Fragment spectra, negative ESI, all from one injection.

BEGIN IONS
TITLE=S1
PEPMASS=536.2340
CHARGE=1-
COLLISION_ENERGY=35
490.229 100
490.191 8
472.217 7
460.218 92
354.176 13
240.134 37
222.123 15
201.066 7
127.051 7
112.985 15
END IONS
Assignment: Composition C24H34N5O9-; not identified further. Likely class: Polypeptides. It comes off at 1.6 min.
Annotated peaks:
490.229 = C23H32N5O7- (loss of CH2O2)
490.191 = C22H28N5O8- (loss of C2H6O)
472.217 = C23H30N5O6- (loss of CH2O2 + H2O)
460.218 = C22H30N5O6- (loss of C2H4O3)
240.134 = C11H18N3O3-
222.123 = C11H16N3O2-
201.066 = C11H9N2O2-
127.051 = C5H7N2O2-

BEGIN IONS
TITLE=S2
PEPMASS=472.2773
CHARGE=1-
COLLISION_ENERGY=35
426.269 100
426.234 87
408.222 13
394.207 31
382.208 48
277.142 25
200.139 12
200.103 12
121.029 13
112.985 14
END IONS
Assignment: Composition C21H38N5O7-; not identified further. It comes off at 1.7 min.
Annotated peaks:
426.269 = C20H36N5O5- (loss of CH2O2)
426.234 = C19H32N5O6- (loss of C2H6O)
408.222 = C19H30N5O5- (loss of C2H8O2)
394.207 = C18H28N5O5- (loss of C3H10O2)
382.208 = C17H28N5O5- (loss of C4H10O2)
200.139 = C9H18N3O2-
200.103 = C8H14N3O3-
121.029 = C7H5O2-

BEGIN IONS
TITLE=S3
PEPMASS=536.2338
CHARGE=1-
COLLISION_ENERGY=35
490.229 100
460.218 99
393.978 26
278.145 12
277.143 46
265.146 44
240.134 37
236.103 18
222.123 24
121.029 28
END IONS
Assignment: Composition C24H34N5O9-; not identified further. It comes off at 1.7 min.
Annotated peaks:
490.229 = C23H32N5O7- (loss of CH2O2)
460.218 = C22H30N5O6- (loss of C2H4O3)
240.134 = C11H18N3O3-
236.103 = C11H14N3O3-
222.123 = C11H16N3O2-
121.029 = C7H5O2-

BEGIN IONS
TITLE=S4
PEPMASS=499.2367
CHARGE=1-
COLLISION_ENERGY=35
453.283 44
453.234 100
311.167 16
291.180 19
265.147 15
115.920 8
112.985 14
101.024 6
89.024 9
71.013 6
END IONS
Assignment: Composition C21H39O13-; not identified further. It comes off at 1.8 min.
Annotated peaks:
453.234 = C20H37O11- (loss of CH2O2)
311.167 = C13H27O8-
291.180 = C14H27O6-
101.024 = C4H5O3-
89.024 = C3H5O3-
71.013 = C3H3O2-

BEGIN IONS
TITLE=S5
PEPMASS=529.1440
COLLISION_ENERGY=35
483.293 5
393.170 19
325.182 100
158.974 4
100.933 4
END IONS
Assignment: Not annotated. It comes off at 1.8 min.

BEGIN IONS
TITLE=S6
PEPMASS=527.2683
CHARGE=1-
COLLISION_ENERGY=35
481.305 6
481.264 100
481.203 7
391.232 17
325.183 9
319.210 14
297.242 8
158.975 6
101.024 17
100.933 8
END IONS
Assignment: Composition C23H43O13-; not identified further. It comes off at 1.9 min.
Annotated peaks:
481.264 = C22H41O11- (loss of CH2O2)
391.232 = C19H35O8-
325.183 = C14H29O8-
319.210 = C16H31O6-
297.242 = C18H33O3-
101.024 = C4H5O3-

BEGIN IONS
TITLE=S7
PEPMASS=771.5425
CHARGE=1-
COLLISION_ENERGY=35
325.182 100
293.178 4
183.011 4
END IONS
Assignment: Not annotated. It comes off at 1.9 min.

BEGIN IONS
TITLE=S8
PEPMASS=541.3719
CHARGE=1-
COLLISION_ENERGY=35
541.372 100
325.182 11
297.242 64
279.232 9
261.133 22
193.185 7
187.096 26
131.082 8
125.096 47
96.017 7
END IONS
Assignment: Composition C30H53O8-; not identified further. It comes off at 1.9 min.
Annotated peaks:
541.372 = C30H53O8- (precursor)
325.182 = C14H29O8-
297.242 = C18H33O3-
279.232 = C18H31O2-
261.133 = C12H21O6-
187.096 = C9H15O4-
125.096 = C8H13O-

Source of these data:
Sample origin: Homo sapiens
Acquired on: Obitrap ID-X Tribrid
Study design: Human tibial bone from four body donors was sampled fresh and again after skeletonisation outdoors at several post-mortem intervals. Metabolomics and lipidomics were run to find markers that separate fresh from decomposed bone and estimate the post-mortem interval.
Material: tibial bone
Decomposition stage: Fresh
Time: 2-10 days (fresh, pre-placement)
Method: HILIC, negative ESI, metabolomics
Clinical group: deceased body donor
Data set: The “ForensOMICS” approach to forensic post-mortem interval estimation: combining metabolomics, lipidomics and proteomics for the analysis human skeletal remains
